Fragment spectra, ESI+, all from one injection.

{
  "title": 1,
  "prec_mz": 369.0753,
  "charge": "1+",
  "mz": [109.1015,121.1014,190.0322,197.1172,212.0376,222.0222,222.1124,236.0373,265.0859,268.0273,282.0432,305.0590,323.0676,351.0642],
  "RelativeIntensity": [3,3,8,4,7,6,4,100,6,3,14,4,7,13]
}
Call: No confident match or formula. Eluted at 664 s.

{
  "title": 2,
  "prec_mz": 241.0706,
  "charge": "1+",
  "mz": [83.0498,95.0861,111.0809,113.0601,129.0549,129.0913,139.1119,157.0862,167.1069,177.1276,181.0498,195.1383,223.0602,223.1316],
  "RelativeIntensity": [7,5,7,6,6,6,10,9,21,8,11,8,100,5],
  "assignment": ["C5H7O+","C7H11+","C7H11O+","C6H9O2+","C6H9O3+","","","C8H13O3+ loss of C3O3","","","C9H9O4+ loss of C2H4O2","","C11H11O5+ loss of H2O",""]
}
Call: Likely formula C11H12O6 ([M+H]+, ion C11H13O6+). Eluted at 665 s.

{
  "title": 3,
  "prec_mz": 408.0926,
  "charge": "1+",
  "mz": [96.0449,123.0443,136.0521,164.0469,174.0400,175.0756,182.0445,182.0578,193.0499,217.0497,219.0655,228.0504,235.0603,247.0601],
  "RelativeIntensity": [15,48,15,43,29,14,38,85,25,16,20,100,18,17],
  "assignment": ["C5H6NO+","C7H7O2+","C8H8O2+•","C9H8O3+•","C6H8NO5+","C11H11O2+","C8H8NO4+","C9H10O4+•","C10H9O4+","C12H9O4+","C12H11O4+","C9H10NO6+","C12H11O5+","C13H11O5+"]
}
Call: Formula only (level 4): ion C18H18NO10+; adduct uncertain. Eluted at 668 s.

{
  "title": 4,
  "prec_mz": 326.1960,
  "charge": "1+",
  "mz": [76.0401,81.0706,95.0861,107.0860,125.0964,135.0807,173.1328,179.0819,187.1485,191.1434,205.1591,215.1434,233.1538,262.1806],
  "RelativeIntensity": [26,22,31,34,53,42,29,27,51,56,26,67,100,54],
  "assignment": ["C2H6NO2+","C6H9+","C7H11+","C8H11+","C8H13O+","C9H11O+","C13H17+","","C14H19+","C13H19O+","C14H21O+","C15H19O+","C15H21O2+ loss of C2H7NO3","C16H24NO2+ loss of CH2O2 + H2O"]
}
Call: Ion formula C17H28NO5+; adduct and structure open. Eluted at 670 s.

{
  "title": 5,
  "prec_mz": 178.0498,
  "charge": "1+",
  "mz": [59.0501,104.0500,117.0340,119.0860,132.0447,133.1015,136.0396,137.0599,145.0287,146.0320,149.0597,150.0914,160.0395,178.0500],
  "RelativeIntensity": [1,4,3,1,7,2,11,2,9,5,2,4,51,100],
  "assignment": ["","C7H6N+ loss of C2H2O3","C8H5O+ loss of CH3NO2","","C8H6NO+ loss of CH2O2","","C7H6NO2+ loss of C2H2O","","","","","","C9H6NO2+ loss of H2O","C9H8NO3+ (precursor)"]
}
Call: Likely formula C9H7NO3 ([M+H]+, ion C9H8NO3+). Eluted at 671 s.

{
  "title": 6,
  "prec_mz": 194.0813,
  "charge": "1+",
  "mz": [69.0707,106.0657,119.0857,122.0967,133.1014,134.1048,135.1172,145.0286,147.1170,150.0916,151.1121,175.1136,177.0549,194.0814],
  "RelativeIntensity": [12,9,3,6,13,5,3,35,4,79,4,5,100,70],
  "assignment": ["C5H9+","C7H8N+ loss of C3H4O3","","C8H12N+ loss of C2O3","","","","C9H5O2+ loss of CH7NO","","C9H12NO+ loss of CO2","","","C10H9O3+ loss of NH3","C10H12NO3+ (precursor)"]
}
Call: Ion formula C10H12NO3+; adduct and structure open. Eluted at 675 s.

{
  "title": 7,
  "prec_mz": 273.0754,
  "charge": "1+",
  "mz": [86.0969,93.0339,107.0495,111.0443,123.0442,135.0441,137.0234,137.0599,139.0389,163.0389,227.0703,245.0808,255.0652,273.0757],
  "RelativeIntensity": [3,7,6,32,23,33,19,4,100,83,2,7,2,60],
  "assignment": ["","C6H5O+","C7H7O+","C6H7O2+","C7H7O2+","C8H7O2+","C7H5O3+","C8H9O2+","C7H7O3+","C9H7O3+","C14H11O3+ loss of CH2O2","C14H13O4+ loss of CO","C15H11O4+ loss of H2O","C15H13O5+ (precursor)"]
}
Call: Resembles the [M+H]+ spectrum of Dihydrodaidzein (O=C1c2ccc(O)cc2OCC1c1ccc(O)cc1, m/z 257.0808); the precursor differs by +O. So [M+H]+ of C15H12O5. Probably an extra oxygen (hydroxylated or oxidized form); the site is not known. The link is tentative. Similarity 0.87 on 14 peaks. Eluted at 677 s.

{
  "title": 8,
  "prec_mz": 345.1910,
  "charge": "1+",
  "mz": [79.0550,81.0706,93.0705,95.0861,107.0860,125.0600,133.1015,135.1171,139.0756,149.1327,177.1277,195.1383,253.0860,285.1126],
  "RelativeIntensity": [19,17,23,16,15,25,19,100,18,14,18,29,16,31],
  "assignment": ["C6H7+","C6H9+","C7H9+","C7H11+","C8H11+","C7H9O2+","C10H13+","C10H15+","C8H11O2+","C11H17+","C12H17O+","C12H19O2+","",""]
}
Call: Likely formula C17H28O7 ([M+H]+, ion C17H29O7+). Eluted at 683 s.
Possible structures for C17H28O7 [M+H]+ (probability): CCC=CCC1C(CC(=O)O)CCC1OC1OCC(O)C(O)C1O (in silico) (0.13); none of these (0.87)

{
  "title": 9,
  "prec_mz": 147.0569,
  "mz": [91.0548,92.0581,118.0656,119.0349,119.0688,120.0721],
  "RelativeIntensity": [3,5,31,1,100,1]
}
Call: Unknown. Eluted at 687 s.

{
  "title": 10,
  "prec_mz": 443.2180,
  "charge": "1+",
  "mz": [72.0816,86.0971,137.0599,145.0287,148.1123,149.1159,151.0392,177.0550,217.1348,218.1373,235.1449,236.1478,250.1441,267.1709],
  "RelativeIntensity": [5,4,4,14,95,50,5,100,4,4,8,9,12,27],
  "assignment": ["C4H10N+","","","C9H5O2+","C10H14N+","","C8H7O3+","C10H9O3+","","","C13H19N2O2+","","C14H20NO3+","C14H23N2O3+"]
}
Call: Ion formula C24H31N2O6+; adduct and structure open. Likely class: Cinnamic acids and derivatives. Eluted at 690 s.

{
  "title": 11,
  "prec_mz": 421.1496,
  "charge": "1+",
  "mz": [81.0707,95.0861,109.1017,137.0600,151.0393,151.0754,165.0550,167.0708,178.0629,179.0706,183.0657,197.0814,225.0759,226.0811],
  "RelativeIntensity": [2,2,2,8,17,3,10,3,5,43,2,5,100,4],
  "assignment": ["","","","C8H9O2+","C8H7O3+","","C9H9O3+","","","C10H11O3+","","C10H13O4+","C11H13O5+",""]
}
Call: Ion formula C21H25O9+; adduct and structure open. Eluted at 692 s.

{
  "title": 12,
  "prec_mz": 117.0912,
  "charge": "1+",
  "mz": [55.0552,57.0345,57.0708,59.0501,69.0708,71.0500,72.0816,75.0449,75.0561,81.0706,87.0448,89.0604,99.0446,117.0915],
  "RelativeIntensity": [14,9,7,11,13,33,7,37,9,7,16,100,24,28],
  "assignment": ["C4H7+ loss of C2H6O2","C3H5O+ loss of C3H8O","C4H9+ loss of C2H4O2","C3H7O+ loss of C3H6O","C5H9+ loss of CH4O2","C4H7O+ loss of C2H6O","","C3H7O2+ loss of C3H6","","C6H9+ loss of 2 H2O","C4H7O2+ loss of C2H6","C4H9O2+ loss of C2H4","","C6H13O2+ (precursor)"]
}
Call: Ion formula C6H13O2+; adduct and structure open. Eluted at 697 s.

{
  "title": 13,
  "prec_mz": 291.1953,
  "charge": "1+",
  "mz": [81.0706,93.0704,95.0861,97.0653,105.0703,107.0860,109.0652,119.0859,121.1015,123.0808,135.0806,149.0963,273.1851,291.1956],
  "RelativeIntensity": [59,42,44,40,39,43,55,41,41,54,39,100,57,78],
  "assignment": ["C6H9+","C7H9+","C7H11+","C6H9O+","C8H9+","C8H11+","C7H9O+","C9H11+","C9H13+","C8H11O+","C9H11O+","C10H13O+","C18H25O2+ loss of H2O","C18H27O3+ (precursor)"]
}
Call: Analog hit: FA 18:3;O2 | [M+H-H2O]+ | delta -2.0157 | -H2. Ion formula C18H27O3+. Treat the relationship as a lead only. Eluted at 698 s.

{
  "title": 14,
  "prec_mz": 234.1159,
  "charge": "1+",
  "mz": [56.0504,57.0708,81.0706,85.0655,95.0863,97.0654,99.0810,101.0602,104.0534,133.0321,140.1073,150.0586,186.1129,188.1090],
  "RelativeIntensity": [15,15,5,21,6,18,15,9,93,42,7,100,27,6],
  "assignment": ["C3H6N+","C4H9+","C6H9+","C5H9O+","C7H11+","C6H9O+","C6H11O+","C5H9O2+","C4H10NS+","C5H9O2S+","C8H14NO+ loss of C2H6O2S","C5H12NO2S+ loss of C5H8O","C9H16NO3+ loss of CH4S",""]
}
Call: Likely formula C10H19NO3S ([M+H]+, ion C10H20NO3S+). Likely class: Carboxylic acids and derivatives. Eluted at 709 s.

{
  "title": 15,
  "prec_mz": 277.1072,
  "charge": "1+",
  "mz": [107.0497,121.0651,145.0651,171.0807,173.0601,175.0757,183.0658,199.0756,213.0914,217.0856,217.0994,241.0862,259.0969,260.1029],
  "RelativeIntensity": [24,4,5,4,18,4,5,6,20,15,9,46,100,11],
  "assignment": ["C7H7O+","C8H9O+","C10H9O+","C12H11O+","C11H9O2+","","C9H11O4+ loss of C6H6O","C13H11O2+ loss of C2H6O3","C14H13O2+ loss of CH2O2 + H2O","","","C15H13O3+ loss of 2 H2O","C15H15O4+ loss of H2O",""]
}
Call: Likely formula C15H16O5 ([M+H]+, ion C15H17O5+). Eluted at 715 s.

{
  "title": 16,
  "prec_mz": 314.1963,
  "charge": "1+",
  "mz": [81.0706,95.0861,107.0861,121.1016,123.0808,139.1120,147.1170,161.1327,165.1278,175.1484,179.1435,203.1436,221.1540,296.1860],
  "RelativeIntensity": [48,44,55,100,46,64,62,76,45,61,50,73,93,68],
  "assignment": ["C6H9+","C7H11+","C8H11+","C9H13+","C8H11O+","C9H15O+","C11H15+","C12H17+","C11H17O+","C13H19+","C12H19O+","C14H19O+","C14H21O2+ loss of C2H7NO3","C16H26NO4+ loss of H2O"]
}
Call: Ion formula C16H28NO5+; adduct and structure open. Eluted at 718 s.

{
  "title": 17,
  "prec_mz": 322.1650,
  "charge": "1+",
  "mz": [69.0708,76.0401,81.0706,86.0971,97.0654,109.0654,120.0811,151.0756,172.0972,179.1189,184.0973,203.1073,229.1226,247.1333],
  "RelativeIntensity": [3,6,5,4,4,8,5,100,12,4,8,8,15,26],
  "assignment": ["","C2H6NO2+","C6H9+","C5H12N+","","C7H9O+","C8H10N+","C9H11O2+","C8H14NO3+","","C9H14NO3+","C13H15O2+","C15H17O2+ loss of C2H7NO3","C15H19O3+ loss of C2H5NO2"]
}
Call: Likely formula C17H23NO5 ([M+H]+, ion C17H24NO5+). Likely class: Carboxylic acids and derivatives. Eluted at 719 s.
Possible structures for C17H23NO5 [M+H]+ (probability): Cc1c(O)cc2c(c1C)OC(C)(CCC(=O)NCC(=O)O)CC2 (in silico) (0.22); none of these (0.78)

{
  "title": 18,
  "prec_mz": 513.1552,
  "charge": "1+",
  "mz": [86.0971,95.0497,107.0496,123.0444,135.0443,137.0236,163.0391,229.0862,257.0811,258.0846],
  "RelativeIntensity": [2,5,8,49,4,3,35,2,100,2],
  "assignment": ["","C6H7O+","C7H7O+","C7H7O2+","C8H7O2+","","C9H7O3+","","C15H13O4+",""]
}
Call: Ion formula C30H25O8+; adduct and structure open. Likely class: Isoflavonoids. Eluted at 723 s.

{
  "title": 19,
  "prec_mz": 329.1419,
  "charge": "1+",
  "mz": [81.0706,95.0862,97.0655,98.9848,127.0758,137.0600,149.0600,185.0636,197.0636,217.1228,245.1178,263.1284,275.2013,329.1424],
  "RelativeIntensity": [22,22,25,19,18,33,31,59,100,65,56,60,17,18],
  "assignment": ["C6H9+","C7H11+","C6H9O+","","C7H11O2+","C8H9O2+","C9H9O2+","C9H13O2S+","C10H13O2S+","C14H17O2+","C15H17O3+ loss of CH8O2S","C15H19O4+ loss of CH6OS","","C16H25O5S+ (precursor)"]
}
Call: Tentative composition C16H25O5S+. Eluted at 726 s.

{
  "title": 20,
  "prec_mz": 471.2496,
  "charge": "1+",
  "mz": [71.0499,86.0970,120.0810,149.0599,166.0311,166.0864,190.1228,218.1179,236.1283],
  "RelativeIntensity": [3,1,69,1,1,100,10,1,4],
  "assignment": ["","","C8H10N+","","","C9H12NO2+","C12H16NO+","","C13H18NO3+"]
}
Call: Ion formula C26H35N2O6+; adduct and structure open. Likely class: Carboxylic acids and derivatives. Eluted at 731 s.
Possible structures for C13H17NO3 [2M+H]+ (probability): Phe-C4:0, CCCC(=O)NC(Cc1ccccc1)C(=O)O (0.30); 2-(2-methylpropanoylamino)-3-phenylpropanoic acid, CC(C)C(=O)NC(Cc1ccccc1)C(=O)O (0.19); none of these (0.51)

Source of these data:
Source: Mus musculus
Acquired on: Q-Exactive
Study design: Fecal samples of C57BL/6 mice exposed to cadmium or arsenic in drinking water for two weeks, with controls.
This injection: method: nanoLC Q-Exactive positive DDA; medium: drinking water; material: feces; strain: C57BL/6; time: 2 weeks exposure
Title: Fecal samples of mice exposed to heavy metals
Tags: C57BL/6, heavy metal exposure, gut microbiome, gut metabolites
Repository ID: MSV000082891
